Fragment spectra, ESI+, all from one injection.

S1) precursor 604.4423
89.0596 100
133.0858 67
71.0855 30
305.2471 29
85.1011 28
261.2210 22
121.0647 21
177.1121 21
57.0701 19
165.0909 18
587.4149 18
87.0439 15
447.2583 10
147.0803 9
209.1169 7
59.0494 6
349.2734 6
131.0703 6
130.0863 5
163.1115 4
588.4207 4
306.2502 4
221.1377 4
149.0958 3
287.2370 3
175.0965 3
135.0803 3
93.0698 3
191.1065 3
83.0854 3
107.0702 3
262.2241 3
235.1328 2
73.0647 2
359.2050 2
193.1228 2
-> Main product ions: 305.2471 C20H33O2+, 85.1011 C6H13+, 71.0855 C5H11+. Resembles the [M+NH4]+ spectrum of Nonoxynol-9 (CCCCCCCCCc1ccc(OCCOCCOCCOCCOCCOCCOCCOCCOCCO)cc1, m/z 634.4525); the precursor differs by -CH2O. That gives C32H58O9 ([M+NH4]+). The link is tentative. Eluted at 7.3 min.

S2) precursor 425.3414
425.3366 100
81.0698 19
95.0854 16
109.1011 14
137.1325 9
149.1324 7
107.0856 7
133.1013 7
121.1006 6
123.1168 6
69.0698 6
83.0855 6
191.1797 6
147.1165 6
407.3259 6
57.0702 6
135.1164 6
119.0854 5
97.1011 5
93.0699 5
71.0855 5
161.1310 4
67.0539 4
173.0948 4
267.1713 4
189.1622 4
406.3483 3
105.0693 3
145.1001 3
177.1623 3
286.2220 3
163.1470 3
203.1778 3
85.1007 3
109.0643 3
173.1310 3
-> Unassigned. Eluted at 8.9 min.

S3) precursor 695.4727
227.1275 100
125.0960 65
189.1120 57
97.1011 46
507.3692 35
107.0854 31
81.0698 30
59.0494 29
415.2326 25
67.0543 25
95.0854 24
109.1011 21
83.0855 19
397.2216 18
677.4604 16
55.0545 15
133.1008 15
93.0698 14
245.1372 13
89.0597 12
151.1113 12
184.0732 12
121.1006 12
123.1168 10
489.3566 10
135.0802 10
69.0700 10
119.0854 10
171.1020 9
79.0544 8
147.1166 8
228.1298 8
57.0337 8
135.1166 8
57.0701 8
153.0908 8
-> C39H67O10+ fits the precursor and fragments; [M+H]+ of C39H66O10. Structure not assigned. Eluted at 7.9 min.

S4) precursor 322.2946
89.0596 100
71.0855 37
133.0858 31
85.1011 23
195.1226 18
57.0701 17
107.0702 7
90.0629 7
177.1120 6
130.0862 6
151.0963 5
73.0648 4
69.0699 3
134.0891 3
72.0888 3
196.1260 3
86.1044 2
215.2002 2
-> Assigned ions: 85.1011 C6H13+, 71.0855 C5H11+. C17H40NO4+; most likely C17H36O4 as [M+NH4]+. No structure assigned. Estimated probability 0.90. Eluted at 6.1 min.
Candidates for C17H36O4 [M+NH4]+, with the chance of each: 0.28 2-[2-(2-undecoxyethoxy)ethoxy]ethanol, CCCCCCCCCCCOCCOCCOCCO; 0.08 2-[2-[2-(9-methyldecoxy)ethoxy]ethoxy]ethanol, CC(C)CCCCCCCCOCCOCCOCCO; 0.06 2-[2-[2-(8-methyldecoxy)ethoxy]ethoxy]ethanol, CCC(C)CCCCCCCOCCOCCOCCO; 0.58 none of these

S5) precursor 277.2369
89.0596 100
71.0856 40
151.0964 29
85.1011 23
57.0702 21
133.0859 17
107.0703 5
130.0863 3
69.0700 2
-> Composition C15H33O4+; not identified further. Class: Organooxygen compounds. Estimated probability 1.00. Eluted at 6.1 min.

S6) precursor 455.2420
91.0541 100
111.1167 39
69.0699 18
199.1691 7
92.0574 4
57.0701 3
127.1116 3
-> Composition C27H35O6+; not identified further. Class: Benzene and substituted derivatives. Estimated probability 0.93. Eluted at 8.0 min.

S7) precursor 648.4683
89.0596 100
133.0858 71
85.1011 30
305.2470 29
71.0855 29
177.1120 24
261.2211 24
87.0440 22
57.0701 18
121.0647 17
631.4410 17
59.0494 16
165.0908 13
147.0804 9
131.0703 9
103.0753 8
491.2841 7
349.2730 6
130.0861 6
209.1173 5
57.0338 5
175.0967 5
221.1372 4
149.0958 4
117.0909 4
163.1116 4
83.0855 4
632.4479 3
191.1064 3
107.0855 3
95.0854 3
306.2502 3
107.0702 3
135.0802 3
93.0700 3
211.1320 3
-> Composition C34H66NO10+; not identified further. Estimated probability 1.00. Eluted at 7.3 min.

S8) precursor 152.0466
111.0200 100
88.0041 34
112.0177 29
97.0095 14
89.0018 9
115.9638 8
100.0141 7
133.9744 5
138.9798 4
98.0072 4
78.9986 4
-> Not annotated. Eluted at 7.8 min.

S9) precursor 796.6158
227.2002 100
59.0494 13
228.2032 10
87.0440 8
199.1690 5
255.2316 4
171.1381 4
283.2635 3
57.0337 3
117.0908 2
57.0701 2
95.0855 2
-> C42H86NO12+; most likely C42H82O12 as [M+NH4]+. No structure assigned. Estimated probability 0.94. Eluted at 9.9 min.
Candidates for C42H82O12 [M+NH4]+, with the chance of each: 0.44 CCCCCCCCCCCC(=O)OCCOCCOCCOCCOCCOCCOCCOCCOCCOC(=O)CCCCCCCCCCC; 0.06 CCCCCCCCCCCCCC(=O)OCCOCCOCCOCCOCCOCCOCCOCCOCCOC(=O)CCCCCCCCC (in silico); 0.50 none of these

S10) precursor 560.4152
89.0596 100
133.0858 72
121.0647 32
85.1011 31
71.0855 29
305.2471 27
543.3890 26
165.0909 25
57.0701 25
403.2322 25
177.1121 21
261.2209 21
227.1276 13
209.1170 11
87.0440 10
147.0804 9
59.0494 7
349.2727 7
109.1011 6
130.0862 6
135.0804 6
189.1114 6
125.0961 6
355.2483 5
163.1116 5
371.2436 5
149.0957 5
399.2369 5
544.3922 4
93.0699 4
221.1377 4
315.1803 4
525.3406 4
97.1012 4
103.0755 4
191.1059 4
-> Assigned ions: 305.2471 C20H33O2+, 121.0647 C8H9O+, 85.1011 C6H13+, 71.0855 C5H11+. Composition C30H58NO8+; not identified further. Estimated probability 0.99. Eluted at 7.4 min.

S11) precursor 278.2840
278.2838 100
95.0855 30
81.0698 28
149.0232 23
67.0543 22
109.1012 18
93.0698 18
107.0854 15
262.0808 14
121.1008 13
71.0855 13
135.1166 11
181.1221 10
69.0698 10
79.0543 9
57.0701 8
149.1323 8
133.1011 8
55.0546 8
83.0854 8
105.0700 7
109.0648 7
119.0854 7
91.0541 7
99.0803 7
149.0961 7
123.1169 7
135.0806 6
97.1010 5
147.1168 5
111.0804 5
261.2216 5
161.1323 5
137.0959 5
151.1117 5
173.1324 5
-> Assigned ions: 109.1012 C8H13+, 95.0855 C7H11+, 81.0698 C6H9+, 67.0543 C5H7+. Composition C19H36N+; not identified further. Estimated probability 1.00. Eluted at 5.8 min.

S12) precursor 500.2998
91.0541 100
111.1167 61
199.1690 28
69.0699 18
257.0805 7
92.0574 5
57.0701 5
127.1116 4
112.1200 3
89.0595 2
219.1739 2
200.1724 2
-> C29H42NO6+; most likely C29H38O6 as [M+NH4]+. No structure assigned. Estimated probability 0.92. Eluted at 7.9 min.

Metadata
Source given for the study: built environment
Mass spectrometer: Q Exactive
Preparation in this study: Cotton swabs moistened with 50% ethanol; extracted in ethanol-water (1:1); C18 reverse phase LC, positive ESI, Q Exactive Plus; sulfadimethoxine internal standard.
Run details: extract: 50% ethanol; method: C18 positive ESI Q Exactive Plus; material: cloth surface swab; setting: office building; surface location: floor_addIfOfficeOrLab
Study: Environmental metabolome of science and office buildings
Tags: built environment
